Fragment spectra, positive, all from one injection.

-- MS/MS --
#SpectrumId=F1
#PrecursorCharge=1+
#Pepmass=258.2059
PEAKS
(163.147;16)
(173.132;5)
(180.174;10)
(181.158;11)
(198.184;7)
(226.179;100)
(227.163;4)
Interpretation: Likely formula C14H27NO3 ([M+H]+, ion C14H28NO3+). Likely class: Fatty Acyls. It comes off at 8.1 min.
Chance of each structure for C14H27NO3 [M+H]+: 0.09 COC(=O)CCCCCCCCCCCC(N)=O (in silico); 0.03 14-amino-14-oxotetradecanoic acid, NC(=O)CCCCCCCCCCCCC(=O)O (in silico); 0.88 other
Peaks: 226.179 C13H24NO2+ loss of CH4O; 198.184 C12H24NO+ loss of C2H4O2; 181.158 C12H21O+ loss of C2H7NO2; 180.174 C12H22N+ loss of C2H6O3; 173.132 C13H17+ loss of CH11NO3; 163.147 C12H19+ loss of C2H9NO3

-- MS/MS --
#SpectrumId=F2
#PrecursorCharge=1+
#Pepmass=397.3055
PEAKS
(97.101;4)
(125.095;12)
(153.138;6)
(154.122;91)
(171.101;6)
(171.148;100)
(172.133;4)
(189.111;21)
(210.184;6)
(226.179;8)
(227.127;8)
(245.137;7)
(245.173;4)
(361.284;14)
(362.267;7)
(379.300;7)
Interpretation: Likely formula C22H40N2O4 ([M+H]+, ion C22H41N2O4+). It comes off at 7.0 min.
Chance of each structure for C22H40N2O4 [M+H]+: 0.11 NC(=O)CC1(CNC(=O)CCCCCCCCCCCC(=O)O)CCCCC1 (in silico); 0.89 other
Peaks: 362.267 C22H36NO3+ loss of H2O + NH3; 361.284 C22H37N2O2+ loss of 2 H2O; 227.127 C12H19O4+ loss of C10H22N2; 226.179 C13H24NO2+ loss of C9H17NO2; 210.184 C13H24NO+ loss of C9H17NO3; 189.111 C9H17O4+; 172.133 C9H18NO2+; 171.148 C9H19N2O+; 171.101 C9H15O3+; 154.122 C9H16NO+; 153.138 C9H17N2+; 125.095 C8H13O+; 97.101 C7H13+

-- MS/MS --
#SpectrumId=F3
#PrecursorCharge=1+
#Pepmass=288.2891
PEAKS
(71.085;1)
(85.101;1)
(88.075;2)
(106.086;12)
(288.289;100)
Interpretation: Ion formula C17H38NO2+; adduct and structure open. It comes off at 7.6 min.
Peaks: 288.289 C17H38NO2+ precursor; 85.101 C6H13+; 71.085 C5H11+

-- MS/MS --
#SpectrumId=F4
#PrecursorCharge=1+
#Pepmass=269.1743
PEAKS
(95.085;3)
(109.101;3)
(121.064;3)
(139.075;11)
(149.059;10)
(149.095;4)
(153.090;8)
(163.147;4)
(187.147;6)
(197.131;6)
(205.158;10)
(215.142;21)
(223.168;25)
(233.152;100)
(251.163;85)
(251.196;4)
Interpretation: Likely formula C15H24O4 ([M+H]+, ion C15H25O4+). It comes off at 7.3 min.
Peaks: 251.163 C15H23O3+ loss of H2O; 233.152 C15H21O2+ loss of 2 H2O; 223.168 C14H23O2+ loss of CH2O2; 215.142 C15H19O+ loss of 3 H2O; 205.158 C14H21O+ loss of CH2O2 + H2O; 197.131 C15H17+ loss of H8O4; 187.147 C14H19+ loss of CH6O4; 153.090 C9H13O2+ loss of C6H12O2; 149.095 C10H13O+ loss of C5H12O3; 139.075 C8H11O2+ loss of C7H14O2

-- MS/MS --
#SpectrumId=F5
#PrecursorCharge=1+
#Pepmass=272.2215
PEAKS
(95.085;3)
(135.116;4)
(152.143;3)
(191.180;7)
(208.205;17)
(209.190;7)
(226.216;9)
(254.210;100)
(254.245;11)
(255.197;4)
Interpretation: Likely formula C15H29NO3 ([M+H]+, ion C15H30NO3+). It comes off at 7.8 min.
Peaks: 254.210 C15H28NO2+ loss of H2O; 209.190 C14H25O+ loss of CH5NO2; 208.205 C14H26N+ loss of CH2O2 + H2O; 135.116 C10H15+ loss of C5H15NO3

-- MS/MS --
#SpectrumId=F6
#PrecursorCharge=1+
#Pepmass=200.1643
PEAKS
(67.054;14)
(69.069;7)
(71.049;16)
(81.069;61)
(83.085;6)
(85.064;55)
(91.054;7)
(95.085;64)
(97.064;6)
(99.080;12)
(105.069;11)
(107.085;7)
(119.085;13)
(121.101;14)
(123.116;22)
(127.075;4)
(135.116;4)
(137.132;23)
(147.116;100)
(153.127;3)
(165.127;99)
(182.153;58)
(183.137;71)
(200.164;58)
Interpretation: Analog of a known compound (CCCC(C)CC(CN)CC(=O)O); mass difference +12.0000, +C. So [M+H]+ of C11H21NO2. The link is tentative. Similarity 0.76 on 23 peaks. It comes off at 6.9 min.
Peaks: 200.164 C11H22NO2+ precursor; 183.137 C11H19O2+ loss of NH3; 182.153 C11H20NO+ loss of H2O; 165.127 C11H17O+ loss of H2O + NH3; 153.127 C10H17O+ loss of CH5NO; 147.116 C11H15+ loss of 2 H2O + NH3; 137.132 C10H17+ loss of CH5NO2; 135.116 C10H15+ loss of CH7NO2; 127.075 C7H11O2+ loss of C4H11N; 123.116 C9H15+ loss of C2H7NO2; 121.101 C9H13+ loss of C2H9NO2; 119.085 C9H11+ loss of C2H11NO2; 107.085 C8H11+ loss of C3H11NO2; 105.069 C8H9+ loss of C3H13NO2; 99.080 C6H11O+ loss of C5H11NO; 97.064 C6H9O+ loss of C5H13NO; 95.085 C7H11+ loss of C4H11NO2; 91.054 C7H7+ loss of C4H15NO2; 85.064 C5H9O+ loss of C6H13NO; 83.085 C6H11+ loss of C5H11NO2; 81.069 C6H9+ loss of C5H13NO2; 71.049 C4H7O+ loss of C7H15NO; 69.069 C5H9+ loss of C6H13NO2; 67.054 C5H7+ loss of C6H15NO2

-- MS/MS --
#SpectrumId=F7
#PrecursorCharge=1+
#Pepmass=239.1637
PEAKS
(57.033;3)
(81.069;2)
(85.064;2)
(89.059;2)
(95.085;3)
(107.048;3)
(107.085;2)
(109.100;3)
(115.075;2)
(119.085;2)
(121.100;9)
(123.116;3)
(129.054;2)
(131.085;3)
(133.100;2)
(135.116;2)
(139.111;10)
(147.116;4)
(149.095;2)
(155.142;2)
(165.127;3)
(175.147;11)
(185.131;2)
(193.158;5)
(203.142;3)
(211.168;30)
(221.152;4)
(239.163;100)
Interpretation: Ion formula C14H23O3+; adduct and structure open. It comes off at 7.1 min.
Peaks: 239.163 C14H23O3+ precursor; 221.152 C14H21O2+ loss of H2O; 211.168 C13H23O2+ loss of CO; 203.142 C14H19O+ loss of 2 H2O; 193.158 C13H21O+ loss of CH2O2; 185.131 C14H17+ loss of 3 H2O; 175.147 C13H19+ loss of CH2O2 + H2O; 165.127 C11H17O+ loss of C3H6O2; 155.142 C10H19O+ loss of C4H4O2; 149.095 C10H13O+ loss of C4H10O2; 147.116 C11H15+ loss of C3H8O3; 139.111 C9H15O+ loss of C5H8O2; 135.116 C10H15+ loss of C4H8O3; 133.100 C10H13+ loss of C4H10O3; 131.085 C10H11+ loss of C4H12O3; 129.054 C6H9O3+ loss of C8H14; 123.116 C9H15+ loss of C5H8O3; 121.100 C9H13+ loss of C5H10O3; 119.085 C9H11+ loss of C5H12O3; 115.075 C6H11O2+ loss of C8H12O; 109.100 C8H13+ loss of C6H10O3; 107.085 C8H11+ loss of C6H12O3; 107.048 C7H7O+ loss of C7H16O2; 95.085 C7H11+ loss of C7H12O3; 85.064 C5H9O+ loss of C9H14O2; 81.069 C6H9+ loss of C8H14O3; 57.033 C3H5O+ loss of C11H18O2

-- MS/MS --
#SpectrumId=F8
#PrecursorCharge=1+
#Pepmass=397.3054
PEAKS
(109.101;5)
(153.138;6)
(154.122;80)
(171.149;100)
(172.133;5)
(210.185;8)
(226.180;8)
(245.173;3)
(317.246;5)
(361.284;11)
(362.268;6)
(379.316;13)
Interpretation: Likely formula C22H40N2O4 ([M+H]+, ion C22H41N2O4+). It comes off at 7.7 min.
Chance of each structure for C22H40N2O4 [M+H]+: 0.11 NC(=O)CC1(CNC(=O)CCCCCCCCCCCC(=O)O)CCCCC1 (in silico); 0.89 other
Peaks: 362.268 C22H36NO3+ loss of H2O + NH3; 361.284 C22H37N2O2+ loss of 2 H2O; 317.246 C21H33O2+ loss of CH8N2O2; 226.180 C13H24NO2+ loss of C9H17NO2; 210.185 C13H24NO+ loss of C9H17NO3; 172.133 C9H18NO2+; 171.149 C9H19N2O+; 154.122 C9H16NO+; 153.138 C9H17N2+; 109.101 C8H13+

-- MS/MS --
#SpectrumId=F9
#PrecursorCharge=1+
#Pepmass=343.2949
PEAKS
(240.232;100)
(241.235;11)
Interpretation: Ion formula C19H39N2O3+; adduct and structure open. Likely class: Carboxylic acids and derivatives. It comes off at 7.6 min.
Peaks: 240.232 C15H30NO+ loss of C4H9NO2

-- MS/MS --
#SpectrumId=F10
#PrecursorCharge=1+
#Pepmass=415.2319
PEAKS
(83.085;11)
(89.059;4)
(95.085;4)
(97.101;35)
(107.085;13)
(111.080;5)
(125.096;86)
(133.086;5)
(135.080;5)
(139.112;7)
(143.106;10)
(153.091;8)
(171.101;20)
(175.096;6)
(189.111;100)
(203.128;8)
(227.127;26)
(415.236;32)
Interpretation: Ion formula C21H35O8+; adduct and structure open. It comes off at 7.1 min.
Peaks: 227.127 C12H19O4+ loss of C9H16O4; 189.111 C9H17O4+; 175.096 C8H15O4+; 171.101 C9H15O3+; 153.091 C9H13O2+; 143.106 C8H15O2+; 139.112 C9H15O+; 135.080 C9H11O+; 133.086 C6H13O3+; 125.096 C8H13O+; 111.080 C7H11O+; 107.085 C8H11+; 97.101 C7H13+; 95.085 C7H11+; 89.059 C4H9O2+; 83.085 C6H11+

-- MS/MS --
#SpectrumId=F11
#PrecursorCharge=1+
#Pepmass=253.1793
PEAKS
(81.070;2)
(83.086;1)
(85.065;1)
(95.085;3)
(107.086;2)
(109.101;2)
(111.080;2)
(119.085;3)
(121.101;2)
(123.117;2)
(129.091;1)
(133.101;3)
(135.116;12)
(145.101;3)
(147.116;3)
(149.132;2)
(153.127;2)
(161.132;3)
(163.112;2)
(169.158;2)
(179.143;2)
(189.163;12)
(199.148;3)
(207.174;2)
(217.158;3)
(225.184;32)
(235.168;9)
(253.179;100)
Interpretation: Ion formula C15H25O3+; adduct and structure open. It comes off at 7.8 min.
Peaks: 253.179 C15H25O3+ precursor; 235.168 C15H23O2+ loss of H2O; 225.184 C14H25O2+ loss of CO; 217.158 C15H21O+ loss of 2 H2O; 207.174 C14H23O+ loss of CH2O2; 199.148 C15H19+ loss of 3 H2O; 189.163 C14H21+ loss of CH2O2 + H2O; 179.143 C12H19O+ loss of C3H6O2; 169.158 C11H21O+ loss of C4H4O2; 163.112 C11H15O+ loss of C4H10O2; 161.132 C12H17+ loss of C3H8O3; 153.127 C10H17O+ loss of C5H8O2; 149.132 C11H17+ loss of C4H8O3; 147.116 C11H15+ loss of C4H10O3; 135.116 C10H15+ loss of C5H10O3; 133.101 C10H13+ loss of C5H12O3; 129.091 C7H13O2+ loss of C8H12O; 121.101 C9H13+ loss of C6H12O3; 119.085 C9H11+ loss of C6H14O3; 111.080 C7H11O+ loss of C8H14O2; 109.101 C8H13+ loss of C7H12O3; 107.086 C8H11+ loss of C7H14O3; 95.085 C7H11+ loss of C8H14O3; 83.086 C6H11+ loss of C9H14O3; 81.070 C6H9+ loss of C9H16O3

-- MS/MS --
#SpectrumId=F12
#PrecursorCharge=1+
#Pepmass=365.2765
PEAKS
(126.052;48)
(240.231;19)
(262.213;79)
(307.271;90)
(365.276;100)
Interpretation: [M+Na]+ of C19H38N2O3: Lauramidopropyl betaine, CCCCCCCCCCCC(=O)NCCC[N+](C)(C)CC(=O)[O-], or an isomer much like it. Likely class: Carboxylic acids and derivatives. It comes off at 7.6 min.
Chance of each structure for C19H38N2O3 [M+Na]+: 0.94 Lauramidopropyl betaine, CCCCCCCCCCCC(=O)NCCC[N+](C)(C)CC(=O)[O-]; 0.06 other
Peaks: 365.276 C19H38N2NaO3+ precursor; 307.271 C17H36N2NaO+ loss of C2H2O2; 262.213 C15H29NNaO+ loss of C4H9NO2; 240.231 C15H30NO+ loss of C4H8NNaO2; 126.052 C4H9NNaO2+

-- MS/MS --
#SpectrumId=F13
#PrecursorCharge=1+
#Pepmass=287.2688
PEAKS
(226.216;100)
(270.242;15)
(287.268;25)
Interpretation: Likely formula C16H34N2O2 ([M+H]+, ion C16H35N2O2+). It comes off at 7.2 min.
Chance of each structure for C16H34N2O2 [M+H]+: 0.47 N-[2-(2-hydroxyethylamino)ethyl]dodecanamide, CCCCCCCCCCCC(=O)NCCNCCO; 0.05 N-(2-aminoethyl)-N-(2-hydroxyethyl)dodecanamide, CCCCCCCCCCCC(=O)N(CCN)CCO; 0.48 other
Peaks: 287.268 C16H35N2O2+ precursor; 270.242 C16H32NO2+ loss of NH3; 226.216 C14H28NO+ loss of C2H7NO

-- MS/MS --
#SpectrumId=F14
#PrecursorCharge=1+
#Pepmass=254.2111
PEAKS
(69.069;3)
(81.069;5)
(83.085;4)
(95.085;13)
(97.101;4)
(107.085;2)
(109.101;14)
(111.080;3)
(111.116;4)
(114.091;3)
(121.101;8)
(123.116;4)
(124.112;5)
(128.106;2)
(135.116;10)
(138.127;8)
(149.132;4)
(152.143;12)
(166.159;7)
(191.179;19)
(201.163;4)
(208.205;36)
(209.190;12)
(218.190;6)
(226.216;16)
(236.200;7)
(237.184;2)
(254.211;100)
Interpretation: Ion formula C15H28NO2+; adduct and structure open. It comes off at 7.8 min.
Peaks: 254.211 C15H28NO2+ precursor; 237.184 C15H25O2+ loss of NH3; 236.200 C15H26NO+ loss of H2O; 226.216 C14H28NO+ loss of CO; 218.190 C15H24N+ loss of 2 H2O; 209.190 C14H25O+ loss of CH3NO; 208.205 C14H26N+ loss of CH2O2; 201.163 C15H21+ loss of 2 H2O + NH3; 191.179 C14H23+ loss of CH5NO2; 166.159 C11H20N+ loss of C4H8O2; 152.143 C10H18N+ loss of C5H10O2; 149.132 C11H17+ loss of C4H11NO2; 138.127 C9H16N+ loss of C6H12O2; 135.116 C10H15+ loss of C5H13NO2; 128.106 C7H14NO+ loss of C8H14O; 124.112 C8H14N+ loss of C7H14O2; 123.116 C9H15+ loss of C6H13NO2; 121.101 C9H13+ loss of C6H15NO2; 114.091 C6H12NO+ loss of C9H16O; 111.116 C8H15+ loss of C7H13NO2; 111.080 C7H11O+ loss of C8H17NO; 109.101 C8H13+ loss of C7H15NO2; 107.085 C8H11+ loss of C7H17NO2; 97.101 C7H13+ loss of C8H15NO2; 95.085 C7H11+ loss of C8H17NO2; 83.085 C6H11+ loss of C9H17NO2; 81.069 C6H9+ loss of C9H19NO2; 69.069 C5H9+ loss of C10H19NO2

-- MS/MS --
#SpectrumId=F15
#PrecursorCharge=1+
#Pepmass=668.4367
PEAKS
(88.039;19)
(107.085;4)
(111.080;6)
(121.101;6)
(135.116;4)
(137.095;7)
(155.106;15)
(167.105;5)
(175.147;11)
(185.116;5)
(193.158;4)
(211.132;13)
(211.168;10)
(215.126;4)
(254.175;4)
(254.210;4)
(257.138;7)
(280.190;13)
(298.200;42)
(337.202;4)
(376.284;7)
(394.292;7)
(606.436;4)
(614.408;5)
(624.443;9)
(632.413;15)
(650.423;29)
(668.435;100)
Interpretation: Ion formula C36H62NO10+; adduct and structure open. It comes off at 7.3 min.
Peaks: 668.435 C36H62NO10+ precursor; 650.423 C36H60NO9+ loss of H2O; 632.413 C36H58NO8+ loss of 2 H2O; 624.443 C35H62NO8+ loss of CO2; 298.200 C16H28NO4+; 280.190 C16H26NO3+; 254.210 C15H28NO2+; 254.175 C14H24NO3+; 215.126 C11H19O4+; 211.168 C13H23O2+; 211.132 C12H19O3+; 193.158 C13H21O+; 185.116 C10H17O3+; 175.147 C13H19+; 167.105 C10H15O2+; 155.106 C9H15O2+; 137.095 C9H13O+; 135.116 C10H15+; 121.101 C9H13+; 111.080 C7H11O+; 107.085 C8H11+; 88.039 C3H6NO2+

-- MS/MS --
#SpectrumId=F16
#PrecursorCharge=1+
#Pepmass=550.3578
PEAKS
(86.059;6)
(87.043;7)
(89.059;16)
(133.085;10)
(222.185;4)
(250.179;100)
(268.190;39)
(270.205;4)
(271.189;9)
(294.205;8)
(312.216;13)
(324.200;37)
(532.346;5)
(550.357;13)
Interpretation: Formula only (level 4): C27H51NO10, [M+H]+. It comes off at 7.0 min.
Peaks: 550.357 C27H52NO10+ precursor; 532.346 C27H50NO9+ loss of H2O; 324.200 C14H30NO7+; 312.216 C17H30NO4+; 294.205 C17H28NO3+; 271.189 C15H27O4+; 268.190 C15H26NO3+; 250.179 C15H24NO2+; 133.085 C6H13O3+; 89.059 C4H9O2+; 87.043 C4H7O2+; 86.059 C4H8NO+

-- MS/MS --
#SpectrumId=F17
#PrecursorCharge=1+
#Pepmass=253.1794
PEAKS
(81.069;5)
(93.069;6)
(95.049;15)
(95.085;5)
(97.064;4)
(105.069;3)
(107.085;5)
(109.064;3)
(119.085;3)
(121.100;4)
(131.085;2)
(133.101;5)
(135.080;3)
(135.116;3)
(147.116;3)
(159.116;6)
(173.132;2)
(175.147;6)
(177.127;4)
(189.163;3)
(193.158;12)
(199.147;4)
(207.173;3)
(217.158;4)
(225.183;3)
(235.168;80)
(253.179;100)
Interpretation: Likely formula C15H24O3 ([M+H]+, ion C15H25O3+). It comes off at 7.4 min.
Chance of each structure for C15H24O3 [M+H]+: 0.21 9-(3,5-dimethylfuran-2-yl)-nonanoic acid, Cc1cc(C)c(CCCCCCCCC(=O)O)o1; 0.79 other
Peaks: 253.179 C15H25O3+ precursor; 235.168 C15H23O2+ loss of H2O; 225.183 C14H25O2+ loss of CO; 217.158 C15H21O+ loss of 2 H2O; 207.173 C14H23O+ loss of CH2O2; 199.147 C15H19+ loss of 3 H2O; 193.158 C13H21O+ loss of C2H4O2; 189.163 C14H21+ loss of CH2O2 + H2O; 177.127 C12H17O+ loss of C3H8O2; 175.147 C13H19+ loss of C2H6O3; 159.116 C12H15+ loss of C3H10O3; 133.101 C10H13+ loss of C5H12O3; 121.100 C9H13+ loss of C6H12O3; 107.085 C8H11+ loss of C7H14O3; 97.064 C6H9O+ loss of C9H16O2; 95.085 C7H11+ loss of C8H14O3; 95.049 C6H7O+ loss of C9H18O2; 93.069 C7H9+ loss of C8H16O3; 81.069 C6H9+ loss of C9H16O3

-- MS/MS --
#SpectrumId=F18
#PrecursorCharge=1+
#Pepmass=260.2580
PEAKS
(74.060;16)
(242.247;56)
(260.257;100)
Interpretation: Likely formula C15H33NO2 ([M+H]+, ion C15H34NO2+). It comes off at 7.1 min.
Peaks: 260.257 C15H34NO2+ precursor; 242.247 C15H32NO+ loss of H2O; 74.060 C3H8NO+ loss of C12H26O

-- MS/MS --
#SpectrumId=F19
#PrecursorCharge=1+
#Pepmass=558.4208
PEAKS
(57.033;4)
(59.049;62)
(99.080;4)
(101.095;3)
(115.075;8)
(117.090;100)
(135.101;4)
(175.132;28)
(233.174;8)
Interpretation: Best structure, with high confidence: PPG (9), CC(O)COC(C)COC(C)COC(C)COC(C)COC(C)COC(C)COC(C)COC(C)CO (C27H56O10, [M+NH4]+). Likely class: Organooxygen compounds. It comes off at 7.9 min.
Chance of each structure for C27H56O10 [M+NH4]+: 0.95 PPG (9), CC(O)COC(C)COC(C)COC(C)COC(C)COC(C)COC(C)COC(C)COC(C)CO; 0.05 other
Peaks: 233.174 C12H25O4+; 175.132 C9H19O3+; 135.101 C6H15O3+; 117.090 C6H13O2+; 115.075 C6H11O2+; 99.080 C6H11O+; 59.049 C3H7O+

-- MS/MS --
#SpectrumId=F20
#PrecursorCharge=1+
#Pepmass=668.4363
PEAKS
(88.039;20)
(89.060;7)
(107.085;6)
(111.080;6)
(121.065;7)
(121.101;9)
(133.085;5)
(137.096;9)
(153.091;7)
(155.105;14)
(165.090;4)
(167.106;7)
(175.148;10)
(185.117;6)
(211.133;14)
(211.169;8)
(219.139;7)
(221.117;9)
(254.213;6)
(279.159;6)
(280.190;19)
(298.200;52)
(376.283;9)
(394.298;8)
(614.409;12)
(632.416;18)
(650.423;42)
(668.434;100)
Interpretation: Ion formula C36H62NO10+; adduct and structure open. It comes off at 6.8 min.
Peaks: 668.434 C36H62NO10+ precursor; 650.423 C36H60NO9+ loss of H2O; 376.283 C23H38NO3+; 298.200 C16H28NO4+; 280.190 C16H26NO3+; 211.169 C13H23O2+; 185.117 C10H17O3+; 167.106 C10H15O2+; 165.090 C10H13O2+; 155.105 C9H15O2+; 137.096 C9H13O+; 121.101 C9H13+; 111.080 C7H11O+; 107.085 C8H11+; 88.039 C3H6NO2+

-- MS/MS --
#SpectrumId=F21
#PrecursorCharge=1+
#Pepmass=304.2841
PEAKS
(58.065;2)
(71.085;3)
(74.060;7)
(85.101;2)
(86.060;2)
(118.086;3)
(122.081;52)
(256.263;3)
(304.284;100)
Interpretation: Ion formula C17H38NO3+; adduct and structure open. It comes off at 8.0 min.
Peaks: 304.284 C17H38NO3+ precursor; 256.263 C16H34NO+ loss of CH4O2; 122.081 C4H12NO3+ loss of C13H26; 118.086 C5H12NO2+ loss of C12H26O; 86.060 C4H8NO+; 85.101 C6H13+; 74.060 C3H8NO+; 71.085 C5H11+

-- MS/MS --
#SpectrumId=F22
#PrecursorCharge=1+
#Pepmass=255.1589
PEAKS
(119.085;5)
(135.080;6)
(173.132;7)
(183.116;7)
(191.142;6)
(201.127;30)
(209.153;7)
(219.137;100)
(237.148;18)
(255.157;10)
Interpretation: Likely formula C14H22O4 ([M+H]+, ion C14H23O4+). It comes off at 6.9 min.
Peaks: 255.157 C14H23O4+ precursor; 237.148 C14H21O3+ loss of H2O; 219.137 C14H19O2+ loss of 2 H2O; 209.153 C13H21O2+ loss of CH2O2; 201.127 C14H17O+ loss of 3 H2O; 191.142 C13H19O+ loss of CH2O2 + H2O; 183.116 C14H15+ loss of H8O4; 173.132 C13H17+ loss of CH6O4; 135.080 C9H11O+ loss of C5H12O3; 119.085 C9H11+ loss of C5H12O4

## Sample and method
Acquired on: LTQ Orbitrap Elite
Study design: Marine dissolved organic matter was collected from a pier over a diel cycle in 2022 and profiled by non-targeted LC-MS/MS in positive mode.
Sample: method: positive mode DDA LC-MS/MS, LTQ Orbitrap Elite; run type: blank
Project: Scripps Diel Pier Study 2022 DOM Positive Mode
